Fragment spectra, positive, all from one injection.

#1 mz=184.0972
72.0811 / 61 [C4H10N+]
81.0337 / 80 [C5H5O+]
84.9599 / 130
86.0966 / 189 [C5H12N+ (C4H2O3 lost)]
89.0421 / 317
95.0493 / 215 [C6H7O+ (C3H7NO2 lost)]
96.0809 / 64 [C6H10N+ (C3H4O3 lost)]
113.0601 / 89 [C6H9O2+ (C3H5NO lost)]
113.1074 / 48
113.9640 / 240
114.9565 / 89
114.9637 / 95
114.9679 / 130
115.9643 / 68
116.9721 / 91
117.9800 / 172
124.0761 / 999 [C7H10NO+ (C2H4O2 lost)]
125.0600 / 64 [C7H9O2+ (C2H5NO lost)]
125.0794 / 57
131.0706 / 49 [C6H11O3+ (C3H3N lost)]
131.9748 / 77
132.9673 / 49
140.0710 / 99 [C7H10NO2+ (C2H4O lost)]
142.0501 / 77 [C6H8NO3+ (C3H6 lost)]
142.0866 / 170 [C7H12NO2+ (C2H2O lost)]
166.0503 / 49
166.0866 / 153 [C9H12NO2+ (H2O lost)]
184.0974 / 960 [precursor]
Assignment: Composition C9H14NO3+; not identified further. May be an in-source fragment. Estimated probability 0.93. RT = 35 s

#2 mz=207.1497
72.0811 / 414 [C4H10N+]
91.0543 / 134 [C7H7+]
120.0811 / 139 [C8H10N+ (C4H9NO lost)]
190.1231 / 999 [C12H16NO+ (NH3 lost)]
191.1264 / 138
207.1496 / 329 [precursor]
Assignment: Likely formula C12H18N2O ([M+H]+, ion C12H19N2O+). Likely class: Benzene and substituted derivatives. Estimated probability 0.99. RT = 63 s.
Candidates for C12H18N2O [M+H]+, with the chance of each: 22% N-(4-aminobutyl)-2-phenylacetamide, NCCCCNC(=O)Cc1ccccc1 (in silico); 78% other

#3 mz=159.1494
55.9349 / 112
72.0811 / 290 [C4H10N+ (C4H9NO lost)]
72.9374 / 80
86.0602 / 63 [C4H8NO+ (C4H11N lost)]
86.0966 / 578 [C5H12N+ (C3H7NO lost)]
90.9478 / 82
100.0758 / 55 [C5H10NO+ (C3H9N lost)]
107.9507 / 41
113.9640 / 481
128.9511 / 176
131.9747 / 163
135.9458 / 87
142.1231 / 999 [C8H16NO+ (NH3 lost)]
143.1263 / 84
146.9617 / 59
159.1494 / 445 [precursor]
Assignment: Likely formula C8H18N2O ([M+H]+, ion C8H19N2O+). Likely class: Carboxylic acids and derivatives. Estimated probability 0.93. RT = 27 s.
Candidates for C8H18N2O [M+H]+, with the chance of each: 30% C3:0 Cadaverine, CCC(=O)NCCCCCN; 70% other

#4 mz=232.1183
72.0811 / 85 [C4H10N+]
86.0966 / 999 [C5H12N+]
87.0554 / 60
120.0658 / 46 [C4H10NO3+]
127.0869 / 70
152.0708 / 161 [C8H10NO2+ (C2H8O3 lost)]
173.0924 / 68
198.0767 / 132 [C9H12NO4+ (CH6O lost)]
215.1028 / 50
Assignment: Likely formula C10H17NO5 ([M+H]+, ion C10H18NO5+). Likely class: Carboxylic acids and derivatives. Estimated probability 0.86. RT = 19 s

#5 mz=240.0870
89.0599 / 47
135.0445 / 79 [C8H7O2+]
139.0396 / 84 [C7H7O3+]
152.0709 / 999 [C8H10NO2+ (C3H4O3 lost)]
153.0741 / 89
163.0393 / 53 [C9H7O3+ (C2H7NO2 lost)]
180.0660 / 109 [C9H10NO3+ (C2H4O2 lost)]
181.0499 / 205 [C9H9O4+ from *C(Cc1ccc(O)c(O)c1)C(=O)O]
194.0818 / 194 [C10H12NO3+ (CH2O2 lost)]
198.0768 / 276 [C9H12NO4+ (C2H2O lost)]
Assignment: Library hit: N-Acetyl-3-hydroxy-L-tyrosine; C11H13NO5; [M+H]+; CC(=O)NC(Cc1ccc(O)c(O)c1)C(=O)O. Class: Organic acids and derivatives > Carboxylic acids and derivatives. RT = 44 s

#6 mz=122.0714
75.0637 / 56
79.0181 / 61
81.0449 / 999 [C4H5N2+ (C2H3N lost)]
82.0140 / 108
84.0810 / 41
88.0233 / 46
95.0605 / 412 [C5H7N2+ (HCN lost)]
100.0245 / 448
109.0763 / 47
118.0352 / 98
122.0716 / 373 [precursor]
Assignment: Composition C6H8N3+; not identified further. Estimated probability 1.00. RT = 14 s

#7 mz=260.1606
83.0606 / 272 [C4H7N2+]
84.0446 / 528 [C4H6NO+]
86.0966 / 820 [C5H12N+]
101.0711 / 57 [C4H9N2O+]
102.0551 / 72 [C4H8NO2+]
129.0662 / 203 [C5H9N2O2+]
132.1023 / 541 [C6H14NO2+]
141.0663 / 41 [C6H9N2O2+]
143.1183 / 282
171.1131 / 46
196.1452 / 87
197.1291 / 999 [C10H17N2O2+ (CH5NO2 lost)]
198.1325 / 84
225.1234 / 66
242.1501 / 720 [C11H20N3O3+ (H2O lost)]
243.1342 / 620 [C11H19N2O4+ (NH3 lost)]
243.1529 / 81
244.1377 / 71
Assignment: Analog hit: gamma-Glutamylleucine | CC(C)CC(N=C(O)CCC(N)C(=O)O)C(=O)O | [M+H]+ | delta -0.9840 | +HN -O. Formula C11H21N3O4, [M+H]+. Treat the relationship as a lead only. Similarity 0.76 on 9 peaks. RT = 34 s

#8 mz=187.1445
72.0811 / 275 [C4H10N+]
86.0966 / 67 [C5H12N+]
113.1075 / 78 [C6H13N2+ (C3H6O2 lost)]
114.0916 / 999 [C6H12NO+ (C3H7NO lost)]
115.0949 / 58
128.1073 / 464 [C7H14NO+ (C2H5NO lost)]
129.1106 / 42
131.1183 / 759 [C6H15N2O+ (C3H4O lost)]
132.1216 / 47
145.1339 / 252 [C7H17N2O+ (C2H2O lost)]
163.9404 / 45
187.1446 / 202 [precursor]
Assignment: Likely formula C9H18N2O2 ([M+H]+, ion C9H19N2O2+). Likely class: Carboxylic acids and derivatives. Estimated probability 1.00. RT = 41 s.
Candidates for C9H18N2O2 [M+H]+, with the chance of each: 23% N-(4-acetamidobutyl)propanamide, CCC(=O)NCCCCNC(C)=O (in silico); 77% other

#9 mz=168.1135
95.0604 / 999 [C5H7N2+ from *CCc1c[nH]cn1]
96.0637 / 57
112.0871 / 368 [C5H10N3+ from *NCCc1c[nH]cn1]
150.0919 / 65
150.1028 / 237 [C8H12N3+ (H2O lost)]
168.1133 / 447 [precursor]
Assignment: [M+H]+ of C8H13N3O; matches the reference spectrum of CCC(=O)NCCc1c[nH]cn1. RT = 19 s

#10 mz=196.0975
89.0598 / 125 [C4H9O2+]
91.0545 / 56 [C7H7+]
119.0497 / 47 [C8H7O+ (C2H7NO2 lost)]
126.9726 / 50
136.0761 / 81
137.0602 / 999 [C8H9O2+ (C2H5NO lost)]
138.0634 / 84
149.9621 / 56
153.0553 / 42
154.0864 / 160 [C8H12NO2+ (C2H2O lost)]
174.9856 / 48
177.0553 / 58
179.1074 / 52
196.0972 / 76 [precursor]
Assignment: Level 3: C10H13NO3 | [M+H]+ | N-Acetyldopamine or isomer | CC(=O)NCCc1ccc(O)c(O)c1. Class: Phenols. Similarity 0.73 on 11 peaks. RT = 64 s

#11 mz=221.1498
70.0655 / 103 [C4H8N+]
72.0811 / 999 [C4H10N+]
73.0844 / 45
84.0809 / 211 [C5H10N+]
94.0652 / 72 [C6H8N+]
130.0866 / 82 [C6H12NO2+ (C3H9NO2 lost)]
144.1022 / 54 [C7H14NO2+ (C2H7NO2 lost)]
168.1022 / 175 [C9H14NO2+ (2 H2O + NH3 lost)]
185.1289 / 113 [C9H17N2O2+ (2 H2O lost)]
186.1130 / 265 [C9H16NO3+ (H2O + NH3 lost)]
203.1394 / 91 [C9H19N2O3+ (H2O lost)]
204.1235 / 177 [C9H18NO4+ (NH3 lost)]
221.1498 / 315 [precursor]
Assignment: Likely formula C9H20N2O4 ([M+H]+, ion C9H21N2O4+). Likely class: Organooxygen compounds. Estimated probability 0.97. RT = 13 s.
Candidates for C9H20N2O4 [M+H]+, with the chance of each: 18% NCCCCNCC(=O)C(O)C(O)CO (in silico); 7% 2-(4-aminobutylamino)oxane-3,4,5-triol, NCCCCNC1OCC(O)C(O)C1O; 75% other

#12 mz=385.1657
95.0605 / 386 [C5H7N2+]
117.0484 / 888 [C4H9N2S+]
159.0701 / 905 [C5H11N4S+]
160.0734 / 45
172.0906 / 50 [C7H14N3S+]
211.1013 / 64 [C9H15N4S+]
253.1233 / 999 [C10H17N6S+]
254.1272 / 117
295.1336 / 40 [C12H19N6OS+ (C3H6O3 lost)]
385.1657 / 76 [precursor]
Assignment: Likely formula C15H24N6O4S ([M+H]+, ion C15H25N6O4S+). Estimated probability 0.97. RT = 36 s.
Candidates for C15H24N6O4S [M+H]+, with the chance of each: 23% CN=C(NC#N)NCCSCc1ncn(C2OC(CO)C(O)C2O)c1C (in silico); 77% other

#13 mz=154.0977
95.0605 / 999 [C5H7N2+ from *CCc1c[nH]cn1]
96.0445 / 42 [C5H6NO+ (C2H6N2 lost)]
96.0638 / 50
110.0715 / 44 [C5H8N3+ (C2H4O lost)]
112.0871 / 224 [C5H10N3+ (C2H2O lost)]
113.9640 / 41
136.0874 / 195 [C7H10N3+ (H2O lost)]
137.0602 / 240
137.0714 / 681 [C7H9N2O+ (NH3 lost)]
154.0977 / 318 [precursor]
Assignment: [M+H]+ of C7H11N3O: N-Acetylhistamine, CC(=O)NCCc1c[nH]cn1. Estimated probability 0.90. RT = 18 s.
Candidates for C7H11N3O [M+H]+, with the chance of each: 90% N-Acetylhistamine, CC(=O)NCCc1c[nH]cn1; 10% other

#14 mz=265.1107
84.0809 / 43 [C5H10N+]
122.0716 / 999 [C6H8N3+]
123.0750 / 59
144.0481 / 270 [C6H10NOS+]
200.1288 / 100
246.1338 / 67
Assignment: Composition C12H17N4OS+; not identified further. Likely class: Diazines. Estimated probability 1.00. RT = 25 s

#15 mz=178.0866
73.0288 / 68 [C3H5O2+]
84.0809 / 54
85.0650 / 55 [C5H9O+ (C5H3NO lost)]
88.0217 / 45
91.0543 / 52 [C7H7+ (C3H5NO2 lost)]
105.0701 / 120 [C8H9+ (C2H3NO2 lost)]
107.0730 / 61
115.0545 / 77 [C9H7+ (CH5NO2 lost)]
117.0576 / 57
117.0701 / 134 [C9H9+ (CH3NO2 lost)]
121.0888 / 45
131.9747 / 43
132.0812 / 999 [C9H10N+ (CH2O2 lost)]
133.0845 / 84
134.0968 / 215 [C9H12N+ (CO2 lost)]
135.1047 / 41
160.0759 / 787 [C10H10NO+ (H2O lost)]
161.0791 / 178
163.0754 / 50
172.9531 / 66
178.0867 / 831 [precursor]
Assignment: Composition C10H12NO2+; not identified further. Estimated probability 0.99. RT = 26 s

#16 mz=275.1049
150.0100 / 166 [C4H5N3NaS+]
194.0729 / 172 [C7H13N3NaS+ (C3H3N3 lost)]
233.0834 / 999 [C9H14N4NaS+ (CH2N2 lost)]
234.0871 / 103
275.1051 / 728 [precursor]
Assignment: Composition C10H16N6NaS+; not identified further. Likely class: Azoles. Estimated probability 1.00. RT = 39 s

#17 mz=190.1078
55.0548 / 77 [C4H7+]
58.0656 / 174 [C3H8N+]
70.0655 / 43 [C4H8N+]
72.0811 / 999 [C4H10N+]
73.0845 / 116
74.0603 / 45 [C3H8NO+]
84.0446 / 88 [C4H6NO+]
84.0809 / 80 [C5H10N+]
90.0550 / 58 [C3H8NO2+]
98.0966 / 71 [C6H12N+ (C2H4O4 lost)]
100.0758 / 48 [C5H10NO+ (C3H6O3 lost)]
101.0599 / 141 [C5H9O2+ (C3H7NO2 lost)]
102.0552 / 52 [C4H8NO2+ (C4H8O2 lost)]
104.0706 / 47 [C4H10NO2+ (C4H6O2 lost)]
118.0865 / 929 [C5H12NO2+ (C3H4O2 lost)]
119.0899 / 132
126.0917 / 266 [C7H12NO+ (CH2O2 + H2O lost)]
128.9510 / 42
130.0503 / 226 [C5H8NO3+ (C3H8O lost)]
143.1182 / 221
144.1023 / 340 [C7H14NO2+ (CH2O2 lost)]
144.1215 / 57
144.1385 / 60
145.0400 / 55
148.0607 / 40 [C5H10NO4+ (C3H6 lost)]
154.0865 / 52 [C8H12NO2+ (2 H2O lost)]
172.0970 / 106 [C8H14NO3+ (H2O lost)]
190.1078 / 170 [precursor]
Assignment: Composition C8H16NO4+; not identified further. Likely class: Carboxylic acids and derivatives. Estimated probability 1.00. RT = 19 s

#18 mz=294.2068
58.0657 / 999 [C3H8N+]
84.0445 / 47 [C4H6NO+]
86.0966 / 405 [C5H12N+]
120.0811 / 110 [C8H10N+]
121.0650 / 52 [C8H9O+]
166.0865 / 86 [C9H12NO2+]
171.0809 / 45
213.1280 / 69 [C15H17O+ (C2H11NO2 lost)]
231.1131 / 64
276.1961 / 211 [C17H26NO2+ (H2O lost)]
277.1194 / 48
277.1997 / 42
294.2066 / 189 [precursor]
Assignment: Composition C17H28NO3+; not identified further. Likely class: Phenol ethers. Estimated probability 1.00. RT = 65 s

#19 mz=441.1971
59.0497 / 181 [C3H7O+]
69.0338 / 41 [C4H5O+]
72.0812 / 68
81.0337 / 310 [C5H5O+]
85.0286 / 678 [C4H5O2+]
86.0967 / 59
87.0442 / 84 [C4H7O2+]
97.0286 / 999 [C5H5O2+]
98.0319 / 42
99.0442 / 99 [C5H7O2+]
101.0599 / 69 [C5H9O2+]
103.0392 / 100 [C4H7O3+]
113.0599 / 211 [C6H9O2+]
117.0547 / 60 [C5H9O3+]
127.0393 / 161 [C6H7O3+]
127.0757 / 113 [C7H11O2+]
139.0761 / 52 [C8H11O2+]
143.0707 / 899 [C7H11O3+]
144.0743 / 74
145.0499 / 46 [C6H9O4+]
155.0706 / 112 [C8H11O3+]
173.0813 / 51 [C8H13O4+]
185.0815 / 172 [C9H13O4+]
203.0921 / 187 [C9H15O5+]
Assignment: Composition C18H33O12+; not identified further. Estimated probability 0.92. RT = 26 s

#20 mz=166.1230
84.9599 / 236
102.9704 / 53
117.0702 / 55 [C9H9+ (CH7NO lost)]
120.0811 / 472 [C8H10N+ (C2H6O lost)]
121.0844 / 42
133.0891 / 47
148.1124 / 999 [C10H14N+ (H2O lost)]
149.1156 / 122
Assignment: Composition C10H16NO+; not identified further. Likely class: Benzene and substituted derivatives. Estimated probability 1.00. RT = 53 s

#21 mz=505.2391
95.0604 / 391 [C5H7N2+]
99.0666 / 43
117.0483 / 625 [C4H9N2S+]
159.0701 / 889 [C5H11N4S+]
160.0734 / 44
172.0905 / 46 [C7H14N3S+]
211.1016 / 57 [C9H15N4S+]
253.1231 / 999 [C10H17N6S+]
254.1270 / 118
Assignment: Composition C20H33N12S2+; not identified further. Likely class: Azoles. Estimated probability 0.99. RT = 39 s

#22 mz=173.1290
72.0811 / 227 [C4H10N+]
86.0966 / 141 [C5H12N+ (C3H5NO2 lost)]
113.1075 / 53 [C6H13N2+ (C2H4O2 lost)]
114.0916 / 999 [C6H12NO+ (C2H5NO lost)]
115.0949 / 66
131.1183 / 549 [C6H15N2O+ (C2H2O lost)]
156.1385 / 176
173.1288 / 122 [precursor]
Assignment: Composition C8H17N2O2+; not identified further. Likely class: Carboxylic acids and derivatives. May be an in-source fragment. Estimated probability 1.00. RT = 28 s

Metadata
Sample origin: Homo sapiens
Instrument: Q Exactive
Preparation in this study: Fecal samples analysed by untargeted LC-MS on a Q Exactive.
Material: feces
Clinical group: inflammatory bowel disease
Study: IBD Stool Samples Metabolomics
